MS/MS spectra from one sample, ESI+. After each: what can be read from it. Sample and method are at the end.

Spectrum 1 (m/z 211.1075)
s [> 30 %]: 211.1075 [C10H15N2O3+ (precursor)]
m [10–30 %]: 165.1020 [C9H13N2O+ loss of CH2O2] 193.0969 [C10H13N2O2+ loss of H2O]
w [≤ 10 %]: 100.0391 [C4H6NO2+] 138.0548 [C7H8NO2+ loss of C3H7NO] 152.1067 [C9H14NO+ loss of CHNO2] 169.0969 [C8H13N2O2+ loss of C2H2O] 193.1332 194.1172 196.0840 [C9H12N2O3+•]
-> The ion is C10H15N2O3+. Retention 108 s.

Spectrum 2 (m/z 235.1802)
s [> 30 %]: 86.0964 [C5H12N+] 235.1800 [C14H23N2O+ (precursor)]
w [≤ 10 %]: 84.0808 120.0806 136.0757 189.1011 193.1330 217.0970 217.1328 218.1139
-> C14H23N2O+; most likely C14H22N2O as [M+H]+. No structure assigned. Retention 108 s.

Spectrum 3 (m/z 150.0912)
s [> 30 %]: 150.0912 [C9H12NO+ (precursor)]
m [10–30 %]: 91.0541 [C7H7+ loss of C2H5NO]
w [≤ 10 %]: 93.0698 94.0650 108.0806 117.0571 122.0600 122.0963 [C8H12N+ loss of CO] 132.0641 132.0805 [C9H10N+ loss of H2O]
-> The ion is C9H12NO+. Retention 112 s.

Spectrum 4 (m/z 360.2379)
s [> 30 %]: 102.0912 [C5H12NO+] 146.1174 [C7H16NO2+] 360.2381 [C18H34NO6+ (precursor)]
m [10–30 %]: 123.1167 [C9H15+] 159.0651 [C7H11O4+]
w [≤ 10 %]: 81.0699 [C6H9+] 84.0808 [C5H10N+] 86.0964 [C5H12N+] 106.0861 [C4H12NO2+] 115.0388 [C5H7O3+]
-> C18H34NO6+; most likely C18H33NO6 as [M+H]+. No structure assigned. Retention 113 s.
Possible structures for C18H33NO6 [M+H]+ (probability): COC(=O)CCC(=O)OC1CC(C)(C)N(OCC(C)(C)O)C(C)(C)C1, p=0.04; CC(C)(O)CON1C(C)(C)CC(OC(=O)CCCC(=O)O)CC1(C)C, p=0.03; CC1(C)CC(O)CC(C)(C)N1CCOCCOC(=O)CCCC(=O)O (in silico), p=0.03; other, p=0.90

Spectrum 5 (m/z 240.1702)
s [> 30 %]: 127.0864 [C6H11N2O+] 155.0813 [C7H11N2O2+ loss of C5H11N] 183.1490 [C10H19N2O+ loss of C2H3NO]
m [10–30 %]: 223.1439 [C12H19N2O2+ loss of NH3] 240.1711 [C12H22N3O2+ (precursor)]
w [≤ 10 %]: 86.0964 [C5H12N+] 114.0913 141.1020 [C7H13N2O+ loss of C5H9NO] 143.1177 [C7H15N2O+ loss of C5H7NO] 165.1386
-> The ion is C12H22N3O2+. Likely class: Carboxylic acids and derivatives. Retention 114 s.

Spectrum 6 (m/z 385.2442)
s [> 30 %]: 169.1334 [C9H17N2O+] 197.1283 [C10H17N2O2+]
m [10–30 %]: 86.0964 [C5H12N+] 102.0912 [C5H12NO+] 215.1389 [C10H19N2O3+] 385.2428 [C18H33N4O5+ (precursor)]
w [≤ 10 %]: 86.0600 [C4H8NO+] 116.0705 [C5H10NO2+] 127.0865 [C6H11N2O+] 155.0814 [C7H11N2O2+]
-> C18H33N4O5+; most likely C18H32N4O5 as [M+H]+. No structure assigned. Likely class: Polypeptides. Retention 116 s.
Possible structures for C18H32N4O5 [M+H]+ (probability): CCC(C)C(NC(=O)CNC(=O)C(NC(=O)C1CCCN1)C(C)C)C(=O)O (in silico), p=0.06; CC(C)CC(NC(=O)CNC(=O)C(NC(=O)C1CCCN1)C(C)C)C(=O)O (in silico), p=0.04; other, p=0.90

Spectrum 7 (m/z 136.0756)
s [> 30 %]: 136.0756 [C8H10NO+ (precursor)]
m [10–30 %]: 91.0541 [C7H7+ loss of CH3NO] 108.0806 [C7H10N+ loss of CO] 118.0649 [C8H8N+ loss of H2O]
w [≤ 10 %]: 80.0495 [C5H6N+ loss of C3H4O] 94.0650 [C6H8N+ loss of C2H2O] 108.0442 [C6H6NO+ loss of C2H4] 117.0571 [C8H7N+•] 119.0491 [C8H7O+ loss of NH3] 126.0547
-> The ion is C8H10NO+. Retention 117 s.

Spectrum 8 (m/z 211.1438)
s [> 30 %]: 211.1438 [C11H19N2O2+ (precursor)]
m [10–30 %]: 86.0964 [C5H12N+] 183.1489 [C10H19N2O+ loss of CO]
w [≤ 10 %]: 98.0599 [C5H8NO+] 114.0912 [C6H12NO+ loss of C5H7NO] 115.0864 [C5H11N2O+ loss of C6H8O] 127.0864 [C6H11N2O+ loss of C5H8O] 166.1224 [C10H16NO+ loss of CH3NO] 193.1335 [C11H17N2O+ loss of H2O] 194.1172 [C11H16NO2+ loss of NH3]
-> C11H19N2O2+; most likely C11H18N2O2 as [M+H]+. No structure assigned. Retention 123 s.

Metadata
Species: Homo sapiens
Mass spectrometer: Q Exactive
Preparation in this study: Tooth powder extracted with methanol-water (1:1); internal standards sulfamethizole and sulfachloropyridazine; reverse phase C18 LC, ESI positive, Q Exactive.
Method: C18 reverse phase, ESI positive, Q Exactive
Material: tooth powder
Clinical group: no disease reported
Extract: methanol-water (1:1)
Dataset: phase2 1000 teeth
Keywords: Teeth, Stains
